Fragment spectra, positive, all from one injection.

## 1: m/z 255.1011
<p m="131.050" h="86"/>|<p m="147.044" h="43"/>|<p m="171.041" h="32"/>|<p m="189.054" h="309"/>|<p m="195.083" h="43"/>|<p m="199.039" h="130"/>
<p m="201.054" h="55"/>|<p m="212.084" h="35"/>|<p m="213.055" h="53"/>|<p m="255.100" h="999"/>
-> The ion is C16H15O3+. Likely class: Coumarins and derivatives. (p = 1.00). RT 597 s.
Peaks:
255.100 C16H15O3+ (precursor)
213.055 C13H9O3+ (loss of C3H6)
201.054 C12H9O3+ (loss of C4H6)
199.039 C12H7O3+ (loss of C4H8)
189.054 C11H9O3+ (loss of C5H6)
147.044 C9H7O2+
131.050 C9H7O+

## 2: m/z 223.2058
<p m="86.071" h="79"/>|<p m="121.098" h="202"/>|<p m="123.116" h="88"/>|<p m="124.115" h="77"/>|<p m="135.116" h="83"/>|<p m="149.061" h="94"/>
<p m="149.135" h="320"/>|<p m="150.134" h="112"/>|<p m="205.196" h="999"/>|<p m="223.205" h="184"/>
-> Ion C15H27O+, likely [M+H]+ of C15H26O; structure open. (p = 0.96). RT 419 s.
Peaks:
223.205 C15H27O+ (precursor)
205.196 C15H25+ (loss of H2O)
135.116 C10H15+ (loss of C5H12O)
123.116 C9H15+
Structure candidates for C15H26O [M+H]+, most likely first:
34% Guaiol(-), CC1CCC(C(C)(C)O)CC2=C1CCC2C
7% Patchoulol, CC1CCC2(O)C(C)(C)C3CCC2(C)C1C3
59% other

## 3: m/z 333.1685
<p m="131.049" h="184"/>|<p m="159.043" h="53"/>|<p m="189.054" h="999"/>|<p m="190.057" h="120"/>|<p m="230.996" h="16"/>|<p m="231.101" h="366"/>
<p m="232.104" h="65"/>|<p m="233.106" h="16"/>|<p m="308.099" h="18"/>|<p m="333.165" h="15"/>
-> Ion C19H25O5+, likely [M+H]+ of C19H24O5; structure open. Likely class: Coumarins and derivatives. (p = 1.00). RT 421 s.
Peaks:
333.165 C19H25O5+ (precursor)
231.101 C14H15O3+
189.054 C11H9O3+
159.043 C10H7O2+
131.049 C9H7O+

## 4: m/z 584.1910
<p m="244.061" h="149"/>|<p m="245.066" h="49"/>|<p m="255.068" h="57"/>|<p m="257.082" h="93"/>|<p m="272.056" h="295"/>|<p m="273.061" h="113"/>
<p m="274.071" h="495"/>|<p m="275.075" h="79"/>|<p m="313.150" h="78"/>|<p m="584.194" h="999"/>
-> The ion is C33H30NO9+. (p = 0.92). RT 493 s.
Peaks:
584.194 C33H30NO9+ (precursor)
274.071 C14H12NO5+
272.056 C14H10NO5+
257.082 C15H13O4+
244.061 C13H10NO4+

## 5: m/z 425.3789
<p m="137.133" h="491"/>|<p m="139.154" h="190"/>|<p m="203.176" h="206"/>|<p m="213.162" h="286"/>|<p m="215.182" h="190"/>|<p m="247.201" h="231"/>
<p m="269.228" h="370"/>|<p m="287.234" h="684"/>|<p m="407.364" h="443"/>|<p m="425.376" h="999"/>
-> The ion is C30H49O+. (p = 0.96). RT 579 s.
Peaks:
425.376 C30H49O+ (precursor)
407.364 C30H47+ (loss of H2O)
287.234 C20H31O+
269.228 C20H29+
213.162 C16H21+
137.133 C10H17+
Structure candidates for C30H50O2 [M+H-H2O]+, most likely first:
25% Betulin, C=C(C)C1CCC2(CO)CCC3(C)C(CCC4C5(C)CCC(O)C(C)(C)C5CCC43C)C12
75% other

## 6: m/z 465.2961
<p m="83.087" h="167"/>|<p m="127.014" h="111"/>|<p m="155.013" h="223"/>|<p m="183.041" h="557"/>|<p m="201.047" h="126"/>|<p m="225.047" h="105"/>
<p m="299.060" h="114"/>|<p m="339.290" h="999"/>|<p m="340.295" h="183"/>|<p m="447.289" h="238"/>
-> Ion C23H46O7P+, likely [M+H]+ of C23H45O7P; structure open. Likely class: Glycerophospholipids. (p = 0.91). RT 544 s.
Peaks:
447.289 C23H44O6P+ (loss of H2O)
339.290 C21H39O3+
183.041 C5H12O5P+
127.014 C2H8O4P+
83.087 C6H11+
Structure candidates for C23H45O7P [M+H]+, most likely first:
50% CCCCCCCCC=CCCCCCCCC(=O)OCC(O)COP(=O)(O)OCC
18% CCCCCCCCC=CCCCCCCCC(=O)OCC(O)COP(=O)(OC)OC
32% other

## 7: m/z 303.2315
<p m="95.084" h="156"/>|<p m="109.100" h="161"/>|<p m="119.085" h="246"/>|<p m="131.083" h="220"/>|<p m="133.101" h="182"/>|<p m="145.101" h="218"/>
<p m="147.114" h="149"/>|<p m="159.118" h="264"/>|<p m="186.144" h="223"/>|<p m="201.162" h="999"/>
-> The ion is C20H31O2+. Likely class: Prenol lipids. (p = 0.98). RT 474 s.
Peaks:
201.162 C15H21+
159.118 C12H15+
145.101 C11H13+
133.101 C10H13+
119.085 C9H11+
109.100 C8H13+
95.084 C7H11+

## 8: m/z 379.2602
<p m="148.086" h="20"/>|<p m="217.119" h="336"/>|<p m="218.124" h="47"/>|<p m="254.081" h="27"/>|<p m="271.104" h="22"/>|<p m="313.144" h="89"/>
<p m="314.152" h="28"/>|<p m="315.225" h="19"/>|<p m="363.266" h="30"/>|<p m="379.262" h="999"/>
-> The ion is C24H36NaO2+. Another ion of the same compound would help confirm this. (p = 0.98). RT 522 s.
Peaks:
379.262 C24H36NaO2+ (precursor)
217.119 C12H18NaO2+

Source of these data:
Sample origin: Citrus sinensis
Mass spectrometer: maXis 4G
Preparation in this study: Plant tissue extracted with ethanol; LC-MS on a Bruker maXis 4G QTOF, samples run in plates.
Strain: Parson Brown
Hlb disease rating: 1
Health: Non-Survivor
Material: Roots
Genotype: rootstock: Sour Orange
Study: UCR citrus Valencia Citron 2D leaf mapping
